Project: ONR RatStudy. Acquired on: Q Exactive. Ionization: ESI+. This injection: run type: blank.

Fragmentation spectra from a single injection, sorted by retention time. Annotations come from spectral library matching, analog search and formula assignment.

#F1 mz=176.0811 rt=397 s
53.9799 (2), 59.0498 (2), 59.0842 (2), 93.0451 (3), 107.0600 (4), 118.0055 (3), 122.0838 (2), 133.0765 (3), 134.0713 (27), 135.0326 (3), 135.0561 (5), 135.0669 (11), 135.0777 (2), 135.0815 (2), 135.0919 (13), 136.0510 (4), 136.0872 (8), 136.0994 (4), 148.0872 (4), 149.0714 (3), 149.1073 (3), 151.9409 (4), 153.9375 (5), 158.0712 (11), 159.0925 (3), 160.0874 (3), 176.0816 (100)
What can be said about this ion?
Composition C9H10N3O+; not identified further.
Peak formulas, by exact mass: 59.0498 = C3H7O+; 93.0451 = C5H5N2+ (C4H5NO lost); 107.0600 = C6H7N2+ (C3H3NO lost); 133.0765 = C8H9N2+ (HNCO lost); 134.0713 = C7H8N3+ (C2H2O lost); 135.0561 = C7H7N2O+ (C2H3N lost); 136.0510 = C6H6N3O+ (C3H4 lost); 148.0872 = C8H10N3+ (CO lost); 149.0714 = C8H9N2O+ (HCN lost); 158.0712 = C9H8N3+ (H2O lost); 176.0816 = C9H10N3O+ (precursor)

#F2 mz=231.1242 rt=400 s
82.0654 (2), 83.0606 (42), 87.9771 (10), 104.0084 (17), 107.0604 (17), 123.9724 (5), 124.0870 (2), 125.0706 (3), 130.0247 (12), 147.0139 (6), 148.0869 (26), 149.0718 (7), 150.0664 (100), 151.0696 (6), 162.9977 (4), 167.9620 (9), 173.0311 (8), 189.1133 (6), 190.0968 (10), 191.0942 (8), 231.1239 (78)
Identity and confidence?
Composition C12H15N4O+; not identified further. Another ion of the same compound would help confirm this.
Peak formulas, by exact mass: 83.0606 = C4H7N2+; 107.0604 = C6H7N2+; 148.0869 = C8H10N3+ (C4H5NO lost); 149.0718 = C8H9N2O+ (C4H6N2 lost); 150.0664 = C7H8N3O+ (C5H7N lost); 189.1133 = C10H13N4+ (C2H2O lost); 190.0968 = C10H12N3O+ (C2H3N lost); 231.1239 = C12H15N4O+ (precursor)

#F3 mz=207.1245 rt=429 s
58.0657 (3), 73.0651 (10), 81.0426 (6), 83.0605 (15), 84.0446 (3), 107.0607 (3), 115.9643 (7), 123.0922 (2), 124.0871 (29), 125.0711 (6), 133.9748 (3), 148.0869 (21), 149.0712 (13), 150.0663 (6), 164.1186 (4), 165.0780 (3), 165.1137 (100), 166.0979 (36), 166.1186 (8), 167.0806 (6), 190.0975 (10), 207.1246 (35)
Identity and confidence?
Composition C10H15N4O+; not identified further.
Peak formulas, by exact mass: 73.0651 = C4H9O+; 83.0605 = C4H7N2+; 124.0871 = C6H10N3+ (C4H5NO lost); 125.0711 = C6H9N2O+ (C4H6N2 lost); 148.0869 = C8H10N3+ (C2H5NO lost); 149.0712 = C8H9N2O+ (C2H6N2 lost); 150.0663 = C7H8N3O+ (C3H7N lost); 165.1137 = C8H13N4+ (C2H2O lost); 166.0979 = C8H12N3O+ (C2H3N lost); 190.0975 = C10H12N3O+ (NH3 lost); 207.1246 = C10H15N4O+ (precursor)

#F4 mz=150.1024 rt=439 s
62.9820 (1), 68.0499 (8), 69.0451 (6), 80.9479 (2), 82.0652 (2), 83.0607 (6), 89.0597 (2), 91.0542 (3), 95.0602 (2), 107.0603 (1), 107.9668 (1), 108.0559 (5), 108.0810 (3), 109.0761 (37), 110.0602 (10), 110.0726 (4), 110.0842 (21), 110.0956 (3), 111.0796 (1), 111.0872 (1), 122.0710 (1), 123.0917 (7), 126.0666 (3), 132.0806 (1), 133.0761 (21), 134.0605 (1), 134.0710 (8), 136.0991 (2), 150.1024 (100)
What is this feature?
Composition C8H12N3+; not identified further.
Peak formulas, by exact mass: 68.0499 = C4H6N+ (C4H6N2 lost); 69.0451 = C3H5N2+ (C5H7N lost); 82.0652 = C5H8N+ (C3H4N2 lost); 83.0607 = C4H7N2+ (C4H5N lost); 91.0542 = C7H7+ (CH5N3 lost); 95.0602 = C5H7N2+ (C3H5N lost); 108.0559 = C5H6N3+ (C3H6 lost); 108.0810 = C7H10N+ (CH2N2 lost); 109.0761 = C6H9N2+ (C2H3N lost); 123.0917 = C7H11N2+ (HCN lost); 133.0761 = C8H9N2+ (NH3 lost); 134.0710 = C7H8N3+ (CH4 lost); 150.1024 = C8H12N3+ (precursor)

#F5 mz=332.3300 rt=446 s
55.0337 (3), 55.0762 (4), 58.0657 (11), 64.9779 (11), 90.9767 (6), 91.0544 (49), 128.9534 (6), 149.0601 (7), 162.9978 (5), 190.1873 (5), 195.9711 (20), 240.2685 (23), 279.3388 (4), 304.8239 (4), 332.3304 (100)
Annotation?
Benzyl-dimethyl-tetradecylammonium, CCCCCCCCCCCCCC[N+](C)(C)Cc1ccccc1 or a close isomer (C23H42N, [M]+). Likely class: Benzene and substituted derivatives.
Peak formulas, by exact mass: 58.0657 = C3H8N+; 91.0544 = C7H7+; 240.2685 = C16H34N+ (C7H8 lost); 332.3304 = C23H42N+ (precursor)
Ranked candidates for C23H42N [M]+: Benzyl-dimethyl-tetradecylammonium, CCCCCCCCCCCCCC[N+](C)(C)Cc1ccccc1: 0.95; not listed: 0.05

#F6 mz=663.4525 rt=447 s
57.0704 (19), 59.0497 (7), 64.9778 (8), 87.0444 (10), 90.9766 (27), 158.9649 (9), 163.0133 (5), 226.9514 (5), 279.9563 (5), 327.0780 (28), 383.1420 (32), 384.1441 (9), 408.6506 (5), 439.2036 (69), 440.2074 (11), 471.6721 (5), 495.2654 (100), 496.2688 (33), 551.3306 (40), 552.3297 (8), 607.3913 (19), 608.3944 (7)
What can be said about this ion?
Tentative: Tris(2,4-di-tert-butylphenyl)phosphate (C42H63O4P, [M+H]+), P(=O)(Oc1ccc(C(C)(C)C)cc1C(C)(C)C)(Oc1ccc(C(C)(C)C)cc1C(C)(C)C)Oc1ccc(C(C)(C)C)cc1C(C)(C)C, or a close isomer. Belongs to Organic acids and derivatives / Organic phosphoric acids and derivatives.
Peak formulas, by exact mass: 327.0780 = C18H16O4P+; 383.1420 = C22H24O4P+; 439.2036 = C26H32O4P+; 495.2654 = C30H40O4P+; 551.3306 = C34H48O4P+; 607.3913 = C38H56O4P+ (C4H8 lost)

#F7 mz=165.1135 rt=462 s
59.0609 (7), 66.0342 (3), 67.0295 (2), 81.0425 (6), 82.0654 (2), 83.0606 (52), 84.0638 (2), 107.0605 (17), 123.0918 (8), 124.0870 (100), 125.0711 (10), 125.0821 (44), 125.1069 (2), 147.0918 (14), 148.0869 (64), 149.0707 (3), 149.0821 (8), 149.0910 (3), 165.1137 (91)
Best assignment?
Composition C8H13N4+; not identified further.
Peak formulas, by exact mass: 59.0609 = C2H7N2+; 83.0606 = C4H7N2+ (C4H6N2 lost); 107.0605 = C6H7N2+ (C2H6N2 lost); 123.0918 = C7H11N2+ (CH2N2 lost); 124.0870 = C6H10N3+ (C2H3N lost); 125.0821 = C5H9N4+ (C3H4 lost); 148.0869 = C8H10N3+ (NH3 lost); 149.0821 = C7H9N4+ (CH4 lost); 165.1137 = C8H13N4+ (precursor)

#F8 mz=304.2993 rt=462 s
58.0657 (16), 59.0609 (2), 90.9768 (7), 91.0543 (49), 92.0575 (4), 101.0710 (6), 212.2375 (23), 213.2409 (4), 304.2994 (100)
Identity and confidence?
Benzododecinium, CCCCCCCCCCCC[N+](C)(C)Cc1ccccc1 or a close isomer (C21H38N, [M]+). Likely class: Benzene and substituted derivatives.
Peak formulas, by exact mass: 58.0657 = C3H8N+; 91.0543 = C7H7+; 212.2375 = C14H30N+ (C7H8 lost); 304.2994 = C21H38N+ (precursor)
Ranked candidates for C21H38N [M]+: Benzododecinium, CCCCCCCCCCCC[N+](C)(C)Cc1ccccc1: 0.47; not listed: 0.53
